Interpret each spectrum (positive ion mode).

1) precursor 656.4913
high (above 20% of base peak): m/z 157.122 [C9H17O2+],57.033 [C3H5O+],115.075 [C6H11O2+],99.080 [C6H11O+],59.049 [C3H7O+]
mid (5-20%): m/z 117.091 [C6H13O2+],81.070 [C6H9+],101.096 [C6H13O+],97.064 [C6H9O+]
low (below 5%): m/z 215.163 [C12H23O3+]
Result: Likely formula C33H66O11 ([M+NH4]+, ion C33H70NO11+). Likely class: Organooxygen compounds. Confidence 0.95. It comes off at 1134 s.
Possible structures for C33H66O11 [M+NH4]+ (probability): 0.10 C=CCOCC(C)OCC(C)OCC(C)OCC(C)OCC(C)OCC(C)OCC(C)OCC(C)OCC(C)OCC(C)O (in silico) | 0.08 C=CCOC(C)COC(C)COC(C)COC(C)COC(C)COC(C)COC(C)COC(C)COC(C)COC(C)CO (in silico) | 0.03 CCC(C)(C)C(=O)OCC(C)OCC(C)OCC(C)OCC(C)OCC(C)OCC(C)OCC(C)OCC(C)OCC(C)O | 0.03 C=CCOCCCOCCCOCCCOCCCOCCCOCCCOCCCOCCCOCCCOCC(C)O | 0.76 something else

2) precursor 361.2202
high (above 20% of base peak): m/z 129.018 [C5H5O4+],185.080 [C9H13O4+]
mid (5-20%): m/z 157.013 [C6H5O5+]
low (below 5%): m/z 147.029,139.003,111.008 [C5H3O3+],203.092
Result: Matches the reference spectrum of Tributyl citrate. Formula C18H32O7, ion [M+H]+, structure C(C)CCOC(=O)CC(O)(CC(=O)OCCCC)C(=O)OCCCC. Belongs to Organic acids and derivatives / Carboxylic acids and derivatives. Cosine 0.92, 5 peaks. It comes off at 1137 s.

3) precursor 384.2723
high (above 20% of base peak): m/z 177.091 [C11H13O2+],149.096 [C10H13O+],133.064 [C9H9O+],71.085 [C5H11+],103.039 [C4H7O3+],85.101 [C6H13+],135.080 [C9H11O+]
mid (5-20%): m/z 241.107 [C12H17O5+],149.060 [C9H9O2+],121.064 [C8H9O+]
Result: Ion formula C21H38NO5+; adduct and structure open. Confidence 0.90. It comes off at 1150 s.

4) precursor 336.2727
high (above 20% of base peak): m/z 117.054 [C5H9O3+],85.101 [C6H13+]
mid (5-20%): m/z 179.091 [C7H15O5+],190.032,294.169,71.085 [C5H11+],107.070 [C4H11O3+],318.189,303.021
low (below 5%): m/z 318.152
Result: Likely formula C17H34O5 ([M+NH4]+, ion C17H38NO5+). Confidence 0.97. It comes off at 1144 s.
Possible structures for C17H34O5 [M+NH4]+ (probability): 0.35 methyl 2-[2-(2-decoxyethoxy)ethoxy]acetate, CCCCCCCCCCOCCOCCOCC(=O)OC | 0.65 something else

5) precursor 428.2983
high (above 20% of base peak): m/z 87.044 [C4H7O2+],221.117 [C13H17O3+],103.039 [C4H7O3+],153.091 [C9H13O2+],71.085 [C5H11+],165.090 [C10H13O2+],135.080 [C9H11O+],85.101 [C6H13+],179.106 [C11H15O2+],133.064 [C9H9O+]
Result: Ion formula C23H42NO6+; adduct and structure open. Confidence 0.96. It comes off at 1151 s.

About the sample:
Source given for the study: environmental samples
Acquired on: LTQ Orbitrap Elite
Extract: solid phase extraction, PPL 200 mg
Material: bulk seawater dissolved organic matter
Data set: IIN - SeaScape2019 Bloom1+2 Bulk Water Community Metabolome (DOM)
